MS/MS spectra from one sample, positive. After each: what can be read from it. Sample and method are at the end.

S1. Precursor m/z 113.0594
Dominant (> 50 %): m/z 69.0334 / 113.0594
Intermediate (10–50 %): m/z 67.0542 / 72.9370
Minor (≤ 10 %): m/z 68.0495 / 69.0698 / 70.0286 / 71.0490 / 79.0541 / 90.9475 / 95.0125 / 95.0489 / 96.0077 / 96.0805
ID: Composition C6H9O2+; not identified further. (p = 1.00). Observed at 1.4 min.
Structure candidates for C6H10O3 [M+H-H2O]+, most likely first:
  (Hydroxyethyl)methacrylate, C=C(C)C(=O)OCCO (14%)
  none of these (86%)
Peaks:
  67.0542: C5H7+ (loss of CH2O2)
  69.0334: C4H5O+ (loss of C2H4O)
  69.0698: C5H9+ (loss of CO2)
  71.0490: C4H7O+ (loss of C2H2O)
  95.0489: C6H7O+ (loss of H2O)
  113.0594: C6H9O2+ (precursor)

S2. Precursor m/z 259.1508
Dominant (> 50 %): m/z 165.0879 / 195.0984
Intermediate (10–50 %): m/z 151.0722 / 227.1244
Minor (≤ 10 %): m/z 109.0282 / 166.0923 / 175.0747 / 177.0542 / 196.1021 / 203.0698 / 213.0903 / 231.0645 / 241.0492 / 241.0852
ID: C9H19N6O3+; most likely C9H18N6O3 as [M+H]+. No structure assigned. (p = 0.97). Observed at 1.4 min.
Structure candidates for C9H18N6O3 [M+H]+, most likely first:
  COCNc1nc(NCOC)nc(NCOC)n1 (45%)
  COCNc1nc(N)nc(N(COC)COC)n1 (24%)
  none of these (31%)
Peaks:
  165.0879: C6H9N6+ (loss of C3H10O3)
  195.0984: C7H11N6O+ (loss of C2H8O2)
  227.1244: C8H15N6O2+ (loss of CH4O)

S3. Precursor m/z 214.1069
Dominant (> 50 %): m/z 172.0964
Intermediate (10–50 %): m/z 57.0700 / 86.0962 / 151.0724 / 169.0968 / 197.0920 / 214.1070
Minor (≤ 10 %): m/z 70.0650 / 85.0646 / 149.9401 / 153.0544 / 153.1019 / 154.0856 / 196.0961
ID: Composition C10H16NO4+; not identified further. (p = 1.00). Observed at 1.4 min.
Peaks:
  57.0700: C4H9+ (loss of C6H7NO4)
  70.0650: C4H8N+ (loss of C6H8O4)
  85.0646: C5H9O+ (loss of C5H7NO3)
  86.0962: C5H12N+ (loss of C5H4O4)
  153.0544: C8H9O3+ (loss of C2H7NO)
  154.0856: C8H12NO2+ (loss of C2H4O2)
  172.0964: C8H14NO3+ (loss of C2H2O)
  196.0961: C10H14NO3+ (loss of H2O)
  214.1070: C10H16NO4+ (precursor)

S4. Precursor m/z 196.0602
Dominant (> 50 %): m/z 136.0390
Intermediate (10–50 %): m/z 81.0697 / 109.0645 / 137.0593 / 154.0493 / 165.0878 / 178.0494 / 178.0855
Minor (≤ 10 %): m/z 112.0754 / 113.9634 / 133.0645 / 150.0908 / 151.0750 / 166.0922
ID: Composition C9H10NO4+; not identified further. Class: Benzene and substituted derivatives. (p = 1.00). Observed at 1.4 min.
Peaks:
  81.0697: C6H9+ (loss of C3HNO4)
  109.0645: C7H9O+ (loss of C2HNO3)
  136.0390: C7H6NO2+ (loss of C2H4O2)
  137.0593: C8H9O2+ (loss of CHNO2)
  154.0493: C7H8NO3+ (loss of C2H2O)
  178.0494: C9H8NO3+ (loss of H2O)

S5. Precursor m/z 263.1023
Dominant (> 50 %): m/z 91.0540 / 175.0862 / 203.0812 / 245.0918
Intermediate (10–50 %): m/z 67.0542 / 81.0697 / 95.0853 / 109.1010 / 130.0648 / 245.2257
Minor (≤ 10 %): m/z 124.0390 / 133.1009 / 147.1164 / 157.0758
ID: C13H15N2O4+; most likely C13H14N2O4 as [M+H]+. No structure assigned. (p = 0.98). Observed at 1.5 min.
Structure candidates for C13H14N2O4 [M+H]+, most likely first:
  O=C(O)CC1NC(=O)C(Cc2ccccc2)NC1=O (46%)
  none of these (54%)
Peaks:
  67.0542: C5H7+ (loss of C8H8N2O4)
  81.0697: C6H9+ (loss of C7H6N2O4)
  91.0540: C7H7+ (loss of C6H8N2O4)
  95.0853: C7H11+ (loss of C6H4N2O4)
  124.0390: C6H6NO2+ (loss of C7H9NO2)
  130.0648: C9H8N+ (loss of C4H7NO4)
  133.1009: C10H13+ (loss of C3H2N2O4)
  147.1164: C11H15+ (loss of C2N2O4)
  157.0758: C10H9N2+ (loss of C3H6O4)
  175.0862: C10H11N2O+ (loss of C3H4O3)
  203.0812: C11H11N2O2+ (loss of C2H4O2)
  245.0918: C13H13N2O3+ (loss of H2O)

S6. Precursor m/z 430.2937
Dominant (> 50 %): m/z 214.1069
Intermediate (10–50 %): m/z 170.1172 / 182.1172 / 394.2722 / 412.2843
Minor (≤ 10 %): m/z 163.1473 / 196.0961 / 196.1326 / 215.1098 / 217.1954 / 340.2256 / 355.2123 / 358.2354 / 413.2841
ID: [M+H]+ of C26H39NO4; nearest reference C1=CC(C2(C)OC2C)C(C(=O)c2c(O)c(C(C)CC)n(C)c2O)C2C(C)CC(C)CC12, or a close isomer. Observed at 1.5 min.
Peaks:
  163.1473: C12H19+
  170.1172: C9H16NO2+
  182.1172: C10H16NO2+
  196.0961: C10H14NO3+
  196.1326: C11H18NO2+
  214.1069: C10H16NO4+
  217.1954: C16H25+
  340.2256: C22H30NO2+ (loss of C4H10O2)
  394.2722: C26H36NO2+ (loss of 2 H2O)
  412.2843: C26H38NO3+ (loss of H2O)

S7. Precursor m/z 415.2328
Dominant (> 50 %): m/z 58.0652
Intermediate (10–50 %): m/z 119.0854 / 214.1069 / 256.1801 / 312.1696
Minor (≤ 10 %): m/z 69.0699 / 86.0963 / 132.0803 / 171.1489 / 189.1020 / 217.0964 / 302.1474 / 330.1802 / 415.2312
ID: Formula C22H30N4O4, ion [M+H]+. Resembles Tentoxin (CC(C)CC1NC(=O)C(C)N(C)C(=O)CNC(=O)C(=Cc2ccccc2)N(C)C1=O) but not peak for peak; possibly an isomer. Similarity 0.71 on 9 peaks. Observed at 1.5 min.
Peaks:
  58.0652: C3H8N+
  69.0699: C5H9+
  86.0963: C5H12N+
  132.0803: C9H10N+
  171.1489: C9H19N2O+
  189.1020: C11H13N2O+
  217.0964: C12H13N2O2+ (loss of C10H18N2O2)
  256.1801: C16H22N3+ (loss of C6H9NO4)
  312.1696: C18H22N3O2+ (loss of C4H9NO2)
  330.1802: C18H24N3O3+ (loss of C4H7NO)
  415.2312: C22H31N4O4+ (precursor)

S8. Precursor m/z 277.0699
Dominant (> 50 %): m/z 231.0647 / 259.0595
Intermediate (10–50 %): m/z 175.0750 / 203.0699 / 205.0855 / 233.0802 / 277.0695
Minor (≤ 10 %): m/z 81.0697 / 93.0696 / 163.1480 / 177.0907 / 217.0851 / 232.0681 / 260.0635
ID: C14H13O6+; most likely C14H12O6 as [M+H]+. No structure assigned. (p = 0.96). Observed at 1.5 min.
Peaks:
  81.0697: C6H9+ (loss of C8H4O6)
  93.0696: C7H9+ (loss of C7H4O6)
  175.0750: C11H11O2+ (loss of C3H2O4)
  177.0907: C11H13O2+ (loss of C3O4)
  203.0699: C12H11O3+ (loss of C2H2O3)
  205.0855: C12H13O3+ (loss of C2O3)
  231.0647: C13H11O4+ (loss of CH2O2)
  233.0802: C13H13O4+ (loss of CO2)
  259.0595: C14H11O5+ (loss of H2O)
  277.0695: C14H13O6+ (precursor)

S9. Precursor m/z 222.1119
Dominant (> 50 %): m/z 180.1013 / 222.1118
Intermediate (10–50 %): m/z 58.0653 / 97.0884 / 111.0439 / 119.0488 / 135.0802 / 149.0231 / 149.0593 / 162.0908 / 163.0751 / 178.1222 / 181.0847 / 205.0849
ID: Composition C12H16NO3+; not identified further. (p = 1.00). Observed at 1.5 min.
Peaks:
  58.0653: C3H8N+ (loss of C9H8O3)
  111.0439: C6H7O2+ (loss of C6H9NO)
  119.0488: C8H7O+ (loss of C4H9NO2)
  135.0802: C9H11O+ (loss of C3H5NO2)
  149.0231: C8H5O3+ (loss of C4H11N)
  149.0593: C9H9O2+ (loss of C3H7NO)
  162.0908: C10H12NO+ (loss of C2H4O2)
  163.0751: C10H11O2+ (loss of C2H5NO)
  178.1222: C11H16NO+ (loss of CO2)
  180.1013: C10H14NO2+ (loss of C2H2O)
  181.0847: C10H13O3+ (loss of C2H3N)
  205.0849: C12H13O3+ (loss of NH3)
  222.1118: C12H16NO3+ (precursor)

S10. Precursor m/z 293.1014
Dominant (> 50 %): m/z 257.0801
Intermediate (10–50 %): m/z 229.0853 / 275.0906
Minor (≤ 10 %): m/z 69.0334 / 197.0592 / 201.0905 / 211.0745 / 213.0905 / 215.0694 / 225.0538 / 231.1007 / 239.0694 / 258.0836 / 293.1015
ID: Neutral formula C15H16O6 ([M+H]+); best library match Altenuene, SMILES COc1cc(O)c2c(c1)C1=CC(O)C(O)CC1(C)OC2=O. Observed at 1.5 min.
Peaks:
  69.0334: C4H5O+
  197.0592: C13H9O2+ (loss of C2H8O4)
  201.0905: C13H13O2+ (loss of C2H4O4)
  211.0745: C14H11O2+ (loss of CH6O4)
  213.0905: C14H13O2+ (loss of CH4O4)
  215.0694: C13H11O3+ (loss of C2H6O3)
  225.0538: C14H9O3+ (loss of CH8O3)
  229.0853: C14H13O3+ (loss of CH2O2 + H2O)
  231.1007: C14H15O3+ (loss of CH2O3)
  239.0694: C15H11O3+ (loss of 3 H2O)
  257.0801: C15H13O4+ (loss of 2 H2O)
  275.0906: C15H15O5+ (loss of H2O)
  293.1015: C15H17O6+ (precursor)

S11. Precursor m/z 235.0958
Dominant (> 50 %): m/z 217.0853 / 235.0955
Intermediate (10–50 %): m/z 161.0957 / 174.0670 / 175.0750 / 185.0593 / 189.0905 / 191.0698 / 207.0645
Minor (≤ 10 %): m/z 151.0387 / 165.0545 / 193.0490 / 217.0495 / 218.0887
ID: C13H15O4+; most likely C13H14O4 as [M+H]+. No structure assigned. (p = 0.84). Observed at 1.5 min.
Peaks:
  161.0957: C11H13O+ (loss of C2H2O3)
  174.0670: C11H10O2+•
  175.0750: C11H11O2+ (loss of C2H4O2)
  185.0593: C12H9O2+ (loss of CH6O2)
  189.0905: C12H13O2+ (loss of CH2O2)
  191.0698: C11H11O3+ (loss of C2H4O)
  193.0490: C10H9O4+ (loss of C3H6)
  207.0645: C11H11O4+ (loss of C2H4)
  217.0853: C13H13O3+ (loss of H2O)
  235.0955: C13H15O4+ (precursor)

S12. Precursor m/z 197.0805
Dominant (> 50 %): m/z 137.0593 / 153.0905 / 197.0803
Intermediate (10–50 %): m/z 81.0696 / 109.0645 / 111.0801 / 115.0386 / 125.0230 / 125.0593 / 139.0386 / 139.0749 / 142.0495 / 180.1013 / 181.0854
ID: Composition C10H13O4+; not identified further. (p = 0.99). Observed at 1.6 min.
Peaks:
  81.0696: C6H9+ (loss of C4H4O4)
  109.0645: C7H9O+ (loss of C3H4O3)
  111.0801: C7H11O+ (loss of C3H2O3)
  115.0386: C5H7O3+ (loss of C5H6O)
  125.0230: C6H5O3+ (loss of C4H8O)
  125.0593: C7H9O2+ (loss of C3H4O2)
  137.0593: C8H9O2+ (loss of C2H4O2)
  139.0386: C7H7O3+ (loss of C3H6O)
  139.0749: C8H11O2+ (loss of C2H2O2)
  153.0905: C9H13O2+ (loss of CO2)
  197.0803: C10H13O4+ (precursor)

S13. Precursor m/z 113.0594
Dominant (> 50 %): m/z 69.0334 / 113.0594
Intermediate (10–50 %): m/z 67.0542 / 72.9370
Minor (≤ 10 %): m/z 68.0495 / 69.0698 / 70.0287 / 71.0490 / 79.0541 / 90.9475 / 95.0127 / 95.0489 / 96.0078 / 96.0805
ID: Composition C6H9O2+; not identified further. (p = 1.00). Observed at 1.6 min.
Structure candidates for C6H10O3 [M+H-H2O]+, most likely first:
  (Hydroxyethyl)methacrylate, C=C(C)C(=O)OCCO (14%)
  none of these (86%)
Peaks:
  67.0542: C5H7+ (loss of CH2O2)
  69.0334: C4H5O+ (loss of C2H4O)
  69.0698: C5H9+ (loss of CO2)
  71.0490: C4H7O+ (loss of C2H2O)
  95.0489: C6H7O+ (loss of H2O)
  113.0594: C6H9O2+ (precursor)

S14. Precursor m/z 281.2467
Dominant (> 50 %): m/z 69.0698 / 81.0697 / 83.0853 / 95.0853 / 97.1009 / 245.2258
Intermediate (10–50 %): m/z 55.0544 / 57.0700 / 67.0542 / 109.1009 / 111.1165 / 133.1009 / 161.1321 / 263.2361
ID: Composition C18H33O2+; not identified further. (p = 1.00). Observed at 1.7 min.
Peaks:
  55.0544: C4H7+
  57.0700: C4H9+
  67.0542: C5H7+
  69.0698: C5H9+
  81.0697: C6H9+
  83.0853: C6H11+ (loss of C12H22O2)
  95.0853: C7H11+ (loss of C11H22O2)
  97.1009: C7H13+ (loss of C11H20O2)
  109.1009: C8H13+ (loss of C10H20O2)
  111.1165: C8H15+ (loss of C10H18O2)
  133.1009: C10H13+ (loss of C8H20O2)
  245.2258: C18H29+ (loss of 2 H2O)
  263.2361: C18H31O+ (loss of H2O)

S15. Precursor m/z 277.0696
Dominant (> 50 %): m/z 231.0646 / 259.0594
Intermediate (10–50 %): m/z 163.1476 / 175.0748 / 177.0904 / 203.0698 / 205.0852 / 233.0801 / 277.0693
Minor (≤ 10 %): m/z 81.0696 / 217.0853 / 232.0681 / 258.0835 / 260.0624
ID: C14H13O6+; most likely C14H12O6 as [M+H]+. No structure assigned. (p = 0.96). Observed at 1.7 min.
Peaks:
  81.0696: C6H9+ (loss of C8H4O6)
  175.0748: C11H11O2+ (loss of C3H2O4)
  177.0904: C11H13O2+ (loss of C3O4)
  203.0698: C12H11O3+ (loss of C2H2O3)
  205.0852: C12H13O3+ (loss of C2O3)
  231.0646: C13H11O4+ (loss of CH2O2)
  233.0801: C13H13O4+ (loss of CO2)
  259.0594: C14H11O5+ (loss of H2O)
  277.0693: C14H13O6+ (precursor)

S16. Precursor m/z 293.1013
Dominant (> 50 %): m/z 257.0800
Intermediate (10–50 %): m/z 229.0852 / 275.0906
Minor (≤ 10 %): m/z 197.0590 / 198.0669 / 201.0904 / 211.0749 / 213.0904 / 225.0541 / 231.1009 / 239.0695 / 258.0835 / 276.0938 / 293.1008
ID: [M+H]+, C15H16O6, c1c(OC)cc2c(c1O)C(=O)OC1(C)CC(O)C(O)C=C21, Altenuene [level 2] A positional isomer or stereoisomer could give the same spectrum. Observed at 1.7 min.
Peaks:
  197.0590: C13H9O2+ (loss of C2H8O4)
  201.0904: C13H13O2+ (loss of C2H4O4)
  211.0749: C14H11O2+ (loss of CH6O4)
  213.0904: C14H13O2+ (loss of CH4O4)
  225.0541: C14H9O3+ (loss of CH8O3)
  229.0852: C14H13O3+ (loss of CH2O2 + H2O)
  231.1009: C14H15O3+ (loss of CH2O3)
  239.0695: C15H11O3+ (loss of 3 H2O)
  257.0800: C15H13O4+ (loss of 2 H2O)
  275.0906: C15H15O5+ (loss of H2O)
  293.1008: C15H17O6+ (precursor)

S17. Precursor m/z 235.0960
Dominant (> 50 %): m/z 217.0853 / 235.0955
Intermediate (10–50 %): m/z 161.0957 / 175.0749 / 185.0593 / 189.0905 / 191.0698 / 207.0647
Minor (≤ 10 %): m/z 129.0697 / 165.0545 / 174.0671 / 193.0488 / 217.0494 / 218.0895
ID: C13H15O4+; most likely C13H14O4 as [M+H]+. No structure assigned. (p = 0.83). Observed at 1.7 min.
Peaks:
  129.0697: C10H9+ (loss of C3H6O4)
  161.0957: C11H13O+ (loss of C2H2O3)
  165.0545: C9H9O3+ (loss of C4H6O)
  175.0749: C11H11O2+ (loss of C2H4O2)
  185.0593: C12H9O2+ (loss of CH6O2)
  189.0905: C12H13O2+ (loss of CH2O2)
  191.0698: C11H11O3+ (loss of C2H4O)
  193.0488: C10H9O4+ (loss of C3H6)
  207.0647: C11H11O4+ (loss of C2H4)
  217.0853: C13H13O3+ (loss of H2O)
  235.0955: C13H15O4+ (precursor)

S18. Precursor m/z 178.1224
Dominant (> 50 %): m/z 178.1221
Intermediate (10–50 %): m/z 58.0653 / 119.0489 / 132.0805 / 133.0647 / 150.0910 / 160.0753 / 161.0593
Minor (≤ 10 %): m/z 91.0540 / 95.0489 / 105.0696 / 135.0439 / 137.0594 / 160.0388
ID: Composition C11H16NO+; not identified further. (p = 0.96). Observed at 1.7 min.
Structure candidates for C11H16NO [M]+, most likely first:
  (2-formylphenyl)methyl-trimethylazanium, C[N+](C)(C)Cc1ccccc1C=O (25%)
  trimethyl(phenacyl)azanium, C[N+](C)(C)CC(=O)c1ccccc1 (4%)
  (3-formylphenyl)methyl-trimethylazanium, C[N+](C)(C)Cc1cccc(C=O)c1 (3%)
  none of these (68%)
Peaks:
  58.0653: C3H8N+ (loss of C8H8O)
  91.0540: C7H7+ (loss of C4H9NO)
  95.0489: C6H7O+ (loss of C5H9N)
  105.0696: C8H9+ (loss of C3H7NO)
  119.0489: C8H7O+ (loss of C3H9N)
  132.0805: C9H10N+ (loss of C2H6O)
  133.0647: C9H9O+ (loss of C2H7N)
  150.0910: C9H12NO+ (loss of C2H4)
  178.1221: C11H16NO+ (precursor)

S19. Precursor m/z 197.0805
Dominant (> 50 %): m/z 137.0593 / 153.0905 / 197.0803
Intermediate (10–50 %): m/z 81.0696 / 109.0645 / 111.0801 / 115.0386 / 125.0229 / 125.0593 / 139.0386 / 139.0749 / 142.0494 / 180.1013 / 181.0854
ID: Composition C10H13O4+; not identified further. (p = 0.99). Observed at 1.7 min.
Peaks:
  81.0696: C6H9+ (loss of C4H4O4)
  109.0645: C7H9O+ (loss of C3H4O3)
  111.0801: C7H11O+ (loss of C3H2O3)
  115.0386: C5H7O3+ (loss of C5H6O)
  125.0229: C6H5O3+ (loss of C4H8O)
  125.0593: C7H9O2+ (loss of C3H4O2)
  137.0593: C8H9O2+ (loss of C2H4O2)
  139.0386: C7H7O3+ (loss of C3H6O)
  139.0749: C8H11O2+ (loss of C2H2O2)
  153.0905: C9H13O2+ (loss of CO2)
  197.0803: C10H13O4+ (precursor)

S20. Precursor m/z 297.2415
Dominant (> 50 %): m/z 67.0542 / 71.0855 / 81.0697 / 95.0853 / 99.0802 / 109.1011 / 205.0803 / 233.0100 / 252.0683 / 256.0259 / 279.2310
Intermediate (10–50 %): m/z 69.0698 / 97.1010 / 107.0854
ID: Composition C18H33O3+; not identified further. (p = 1.00). Observed at 1.8 min.
Peaks:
  67.0542: C5H7+
  69.0698: C5H9+
  71.0855: C5H11+
  81.0697: C6H9+
  95.0853: C7H11+
  97.1010: C7H13+
  99.0802: C6H11O+ (loss of C12H22O2)
  107.0854: C8H11+ (loss of C10H22O3)
  109.1011: C8H13+ (loss of C10H20O3)
  279.2310: C18H31O2+ (loss of H2O)

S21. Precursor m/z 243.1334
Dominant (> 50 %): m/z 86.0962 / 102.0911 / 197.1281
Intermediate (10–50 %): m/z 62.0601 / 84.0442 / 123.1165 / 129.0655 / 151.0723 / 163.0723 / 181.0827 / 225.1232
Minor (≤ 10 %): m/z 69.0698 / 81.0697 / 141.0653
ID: C11H19N2O4+; most likely C11H18N2O4 as [M+H]+. No structure assigned. (p = 0.80). Observed at 1.8 min.
Structure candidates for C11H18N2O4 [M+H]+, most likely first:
  3-(5-butan-2-yl-3,6-dioxopiperazin-2-yl)propanoic acid, CCC(C)C1NC(=O)C(CCC(=O)O)NC1=O (7%)
  PyroglutamylIsoleucine, CCC(C)C(NC(=O)C1CCC(=O)N1)C(=O)O (6%)
  Pyroglutamylleucine, CC(C)CC(NC(=O)C1CCC(=O)N1)C(=O)O (5%)
  none of these (82%)
Peaks:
  62.0601: C2H8NO+ (loss of C9H11NO3)
  69.0698: C5H9+ (loss of C6H10N2O4)
  81.0697: C6H9+ (loss of C5H10N2O4)
  84.0442: C4H6NO+ (loss of C7H13NO3)
  86.0962: C5H12N+ (loss of C6H7NO4)
  102.0911: C5H12NO+ (loss of C6H7NO3)
  123.1165: C9H15+ (loss of C2H4N2O4)
  129.0655: C5H9N2O2+ (loss of C6H10O2)
  141.0653: C6H9N2O2+ (loss of C5H10O2)
  197.1281: C10H17N2O2+ (loss of CH2O2)
  225.1232: C11H17N2O3+ (loss of H2O)

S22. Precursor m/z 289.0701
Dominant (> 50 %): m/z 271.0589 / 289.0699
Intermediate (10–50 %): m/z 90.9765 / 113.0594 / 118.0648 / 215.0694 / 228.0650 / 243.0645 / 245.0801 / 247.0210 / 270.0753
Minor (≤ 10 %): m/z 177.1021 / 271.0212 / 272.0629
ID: C15H13O6+; most likely C15H12O6 as [M+H]+. No structure assigned. (p = 0.98). Observed at 1.8 min.
Structure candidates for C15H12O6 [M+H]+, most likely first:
  Dehydroaltenusin, COc1cc(O)c2c(c1)C1=CC(=O)C(O)=CC1(C)OC2=O (8%)
  Alterlactone, COc1cc(O)c2c(c1)-c1cc(O)c(O)cc1COC2=O (7%)
  COc1cc(O)c2c(c1)C1(C=C(O)C(=O)C=C1C)OC2=O (5%)
  none of these (80%)
Peaks:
  215.0694: C13H11O3+ (loss of C2H2O3)
  243.0645: C14H11O4+ (loss of CH2O2)
  245.0801: C14H13O4+ (loss of CO2)
  271.0589: C15H11O5+ (loss of H2O)
  289.0699: C15H13O6+ (precursor)

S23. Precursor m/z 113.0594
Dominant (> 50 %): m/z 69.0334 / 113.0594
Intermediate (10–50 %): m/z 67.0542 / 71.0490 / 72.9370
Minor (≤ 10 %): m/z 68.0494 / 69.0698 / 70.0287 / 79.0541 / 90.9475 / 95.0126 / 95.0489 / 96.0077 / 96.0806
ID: Composition C6H9O2+; not identified further. (p = 1.00). Observed at 1.8 min.
Structure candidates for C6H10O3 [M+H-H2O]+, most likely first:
  (Hydroxyethyl)methacrylate, C=C(C)C(=O)OCCO (14%)
  none of these (86%)
Peaks:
  67.0542: C5H7+ (loss of CH2O2)
  69.0334: C4H5O+ (loss of C2H4O)
  69.0698: C5H9+ (loss of CO2)
  71.0490: C4H7O+ (loss of C2H2O)
  95.0489: C6H7O+ (loss of H2O)
  113.0594: C6H9O2+ (precursor)

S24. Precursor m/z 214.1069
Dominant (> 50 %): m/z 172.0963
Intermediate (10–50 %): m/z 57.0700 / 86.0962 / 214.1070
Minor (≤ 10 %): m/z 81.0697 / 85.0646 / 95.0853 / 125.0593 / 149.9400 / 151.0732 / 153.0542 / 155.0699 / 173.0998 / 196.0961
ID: Composition C10H16NO4+; not identified further. (p = 1.00). Observed at 1.8 min.
Peaks:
  57.0700: C4H9+ (loss of C6H7NO4)
  85.0646: C5H9O+ (loss of C5H7NO3)
  86.0962: C5H12N+ (loss of C5H4O4)
  153.0542: C8H9O3+ (loss of C2H7NO)
  172.0963: C8H14NO3+ (loss of C2H2O)
  196.0961: C10H14NO3+ (loss of H2O)
  214.1070: C10H16NO4+ (precursor)

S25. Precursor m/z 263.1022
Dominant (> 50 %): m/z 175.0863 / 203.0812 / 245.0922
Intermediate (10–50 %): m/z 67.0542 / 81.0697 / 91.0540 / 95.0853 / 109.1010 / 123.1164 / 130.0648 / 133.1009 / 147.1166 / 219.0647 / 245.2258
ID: C13H15N2O4+; most likely C13H14N2O4 as [M+H]+. No structure assigned. (p = 0.97). Observed at 1.8 min.
Structure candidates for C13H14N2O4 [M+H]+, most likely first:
  O=C(O)CC1NC(=O)C(Cc2ccccc2)NC1=O (46%)
  none of these (54%)
Peaks:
  67.0542: C5H7+ (loss of C8H8N2O4)
  81.0697: C6H9+ (loss of C7H6N2O4)
  91.0540: C7H7+ (loss of C6H8N2O4)
  95.0853: C7H11+ (loss of C6H4N2O4)
  130.0648: C9H8N+ (loss of C4H7NO4)
  133.1009: C10H13+ (loss of C3H2N2O4)
  147.1166: C11H15+ (loss of C2N2O4)
  175.0863: C10H11N2O+ (loss of C3H4O3)
  203.0812: C11H11N2O2+ (loss of C2H4O2)
  219.0647: C12H11O4+ (loss of CH4N2)
  245.0922: C13H13N2O3+ (loss of H2O)

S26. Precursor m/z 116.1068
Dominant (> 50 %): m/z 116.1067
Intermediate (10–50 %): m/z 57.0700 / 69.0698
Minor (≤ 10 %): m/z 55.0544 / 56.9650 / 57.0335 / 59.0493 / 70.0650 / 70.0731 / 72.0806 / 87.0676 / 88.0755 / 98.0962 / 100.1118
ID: Composition C6H14NO+; not identified further. (p = 1.00). Observed at 1.8 min.
Peaks:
  55.0544: C4H7+ (loss of C2H7NO)
  57.0335: C3H5O+ (loss of C3H9N)
  57.0700: C4H9+ (loss of C2H5NO)
  59.0493: C3H7O+ (loss of C3H7N)
  69.0698: C5H9+ (loss of CH5NO)
  70.0650: C4H8N+ (loss of C2H6O)
  72.0806: C4H10N+ (loss of C2H4O)
  88.0755: C4H10NO+ (loss of C2H4)
  98.0962: C6H12N+ (loss of H2O)
  116.1067: C6H14NO+ (precursor)

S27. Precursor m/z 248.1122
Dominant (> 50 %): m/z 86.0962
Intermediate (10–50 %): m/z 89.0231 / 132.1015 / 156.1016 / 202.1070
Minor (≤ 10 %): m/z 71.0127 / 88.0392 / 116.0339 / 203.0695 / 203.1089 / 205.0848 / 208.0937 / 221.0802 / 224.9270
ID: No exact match. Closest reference: 2-(3-carboxypropanoylamino)-3-methylpentanoic acid, CCC(C)C(NC(=O)CCC(=O)O)C(=O)O ([M+H]+ 232.1179), shifted by +15.9949 (+O). (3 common, 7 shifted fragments) So [M+H]+ of C10H17NO6. The formula is firmer than the structure. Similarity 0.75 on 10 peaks. Observed at 1.8 min.
Peaks:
  71.0127: C3H3O2+ (loss of C7H15NO4)
  86.0962: C5H12N+ (loss of C5H6O6)
  88.0392: C3H6NO2+ (loss of C7H12O4)
  89.0231: C3H5O3+ (loss of C7H13NO3)
  116.0339: C4H6NO3+ (loss of C6H12O3)
  132.1015: C6H14NO2+ (loss of C4H4O4)
  202.1070: C9H16NO4+ (loss of CH2O2)

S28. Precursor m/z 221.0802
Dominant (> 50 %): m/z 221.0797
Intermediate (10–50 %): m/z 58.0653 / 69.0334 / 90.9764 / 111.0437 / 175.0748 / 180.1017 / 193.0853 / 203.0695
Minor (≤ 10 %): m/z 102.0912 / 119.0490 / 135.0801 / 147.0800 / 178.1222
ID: Composition C12H13O4+; not identified further. (p = 1.00). Observed at 1.8 min.
Peaks:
  69.0334: C4H5O+ (loss of C8H8O3)
  111.0437: C6H7O2+ (loss of C6H6O2)
  119.0490: C8H7O+ (loss of C4H6O3)
  135.0801: C9H11O+ (loss of C3H2O3)
  147.0800: C10H11O+ (loss of C2H2O3)
  175.0748: C11H11O2+ (loss of CH2O2)
  193.0853: C11H13O3+ (loss of CO)
  203.0695: C12H11O3+ (loss of H2O)
  221.0797: C12H13O4+ (precursor)

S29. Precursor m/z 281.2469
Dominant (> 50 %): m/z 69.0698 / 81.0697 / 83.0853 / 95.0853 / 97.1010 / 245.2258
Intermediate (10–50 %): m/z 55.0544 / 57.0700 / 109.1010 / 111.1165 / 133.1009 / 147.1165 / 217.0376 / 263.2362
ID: Composition C18H33O2+; not identified further. (p = 1.00). Observed at 1.9 min.
Peaks:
  55.0544: C4H7+
  57.0700: C4H9+
  69.0698: C5H9+
  81.0697: C6H9+
  83.0853: C6H11+ (loss of C12H22O2)
  95.0853: C7H11+ (loss of C11H22O2)
  97.1010: C7H13+ (loss of C11H20O2)
  109.1010: C8H13+ (loss of C10H20O2)
  111.1165: C8H15+ (loss of C10H18O2)
  133.1009: C10H13+ (loss of C8H20O2)
  147.1165: C11H15+ (loss of C7H18O2)
  245.2258: C18H29+ (loss of 2 H2O)
  263.2362: C18H31O+ (loss of H2O)

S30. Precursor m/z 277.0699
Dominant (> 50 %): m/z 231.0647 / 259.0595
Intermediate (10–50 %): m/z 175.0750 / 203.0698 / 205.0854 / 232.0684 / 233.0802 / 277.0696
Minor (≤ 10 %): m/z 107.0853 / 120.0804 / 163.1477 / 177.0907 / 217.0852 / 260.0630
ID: C14H13O6+; most likely C14H12O6 as [M+H]+. No structure assigned. (p = 0.96). Observed at 1.9 min.
Peaks:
  175.0750: C11H11O2+ (loss of C3H2O4)
  177.0907: C11H13O2+ (loss of C3O4)
  203.0698: C12H11O3+ (loss of C2H2O3)
  205.0854: C12H13O3+ (loss of C2O3)
  231.0647: C13H11O4+ (loss of CH2O2)
  233.0802: C13H13O4+ (loss of CO2)
  259.0595: C14H11O5+ (loss of H2O)
  277.0696: C14H13O6+ (precursor)

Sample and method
Species: Alternaria
MS platform: Q Exactive
Study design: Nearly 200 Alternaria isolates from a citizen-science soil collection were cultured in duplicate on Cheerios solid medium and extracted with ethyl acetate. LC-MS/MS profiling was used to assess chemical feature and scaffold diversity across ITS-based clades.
Material: fungal culture extract
Extract: ethyl acetate
Time: 3 weeks
Method: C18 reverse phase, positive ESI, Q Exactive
Data set: Chemical and Genetic Fungal Diversity
